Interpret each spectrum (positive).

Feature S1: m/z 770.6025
[[93.0715] 11 | [122.1035] 7 | [146.9808] 13 | [164.0057] 8 | [184.0742] 100 | [184.0960] 28 [C9H14NO3+] | [185.0740] 9 | [188.0833] 8 | [278.2590] 8 | [629.5129] 8 | [723.5284] 7 | [756.5807] 8 | [766.5735] 7 | [767.5942] 8]
Identity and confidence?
C44H85NO7P+; most likely C44H84NO7P as [M+H]+. No structure assigned. Likely class: Glycerophospholipids. (p = 0.99). tR 701 s.

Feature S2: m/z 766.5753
[[146.9826] 11 | [184.0751] 100 | [185.0790] 14 | [186.0805] 19 | [187.0826] 13 | [442.2325] 8 [C22H37NO6P+] | [583.4994] 7 | [626.5449] 10 | [707.4955] 9 [C41H72O7P+ (C3H9N lost)] | [708.4897] 8 | [723.4856] 8 | [724.5306] 7 | [756.5411] 13 | [766.5825] 28]
Which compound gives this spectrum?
The ion is C44H81NO7P+. Likely class: Glycerophospholipids. (p = 0.90). tR 704 s.

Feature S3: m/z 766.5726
[[146.9829] 5 [C4H4O4P+] | [164.0077] 9 | [184.0728] 100 | [185.0780] 9 | [186.0743] 3 | [561.5513] 4 | [562.5271] 4 | [563.5272] 7 | [603.5424] 3 | [707.4948] 4 | [709.5152] 9 [C41H74O7P+ (C3H7N lost)] | [725.5030] 7 | [764.5590] 3 | [766.5690] 11 [C44H81NO7P+ (precursor)]]
Identity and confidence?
The ion is C44H81NO7P+. Likely class: Glycerophospholipids. (p = 0.99). tR 772 s.

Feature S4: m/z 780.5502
[[146.9814] 61 [C2H5NaO4P+] | [184.0730] 100 | [575.5027] 19 [C37H67O4+] | [577.5210] 11 [C40H67NO+•] | [578.5251] 6 | [597.4847] 26 | [598.4836] 10 | [599.5003] 27 | [600.5086] 8 | [721.4741] 32 [C39H71NaO8P+ (C3H9N lost)] | [722.4741] 14 [C38H70NNaO8P+ (C4H10 lost)] | [723.4899] 29 [C39H73NaO8P+ (C3H7N lost)] | [724.4953] 11 | [780.5475] 37 [C42H80NNaO8P+ (precursor)]]
Identity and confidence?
The ion is C42H80NNaO8P+. Likely class: Glycerophospholipids. (p = 0.98). tR 783 s.

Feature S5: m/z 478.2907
[[93.0639] 5 | [97.0999] 7 [C7H13+] | [109.0959] 6 | [115.0745] 7 [C6H11O2+] | [125.0616] 6 | [135.1168] 8 [C10H15+] | [151.1575] 7 | [175.1483] 6 [C13H19+] | [184.0721] 6 | [281.8682] 6 | [337.2725] 100 [C21H37O3+] | [338.2790] 21 | [339.2888] 49 [C21H39O3+] | [449.7302] 7]
Identity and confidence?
The ion is C23H45NO7P+. Likely class: Glycerophospholipids. (p = 0.97). tR 797 s.

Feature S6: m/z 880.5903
[[184.0744] 32 | [216.9211] 3 | [217.1082] 3 | [247.2414] 3 | [283.0203] 13 [C8H12O9P+] | [337.2745] 4 | [601.5210] 19 [C42H67NO+•] | [602.5229] 7 | [603.5326] 100 [C39H71O4+] | [604.5320] 50 | [605.5421] 8 | [749.4957] 2 | [758.5620] 3 | [878.6962] 4]
Best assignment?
Lipid: PI 36:2 (C45H83O13P, [M+NH4]+). tR 799 s.

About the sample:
Source: Homo sapiens
Mass spectrometer: maXis
Preparation in this study: Sputum extracted with ethyl acetate then methanol, diluted in methanol with ampicillin internal standard; Bruker maXis Impact II LC-MS/MS, Kinetex C18 UPLC column, 14 min water-acetonitrile gradient.
Extract: ethyl acetate and methanol
Method: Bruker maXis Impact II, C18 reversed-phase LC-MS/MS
Material: sputum
Clinical group: cystic fibrosis
Data set: Longitudinal CF Sputum Samples
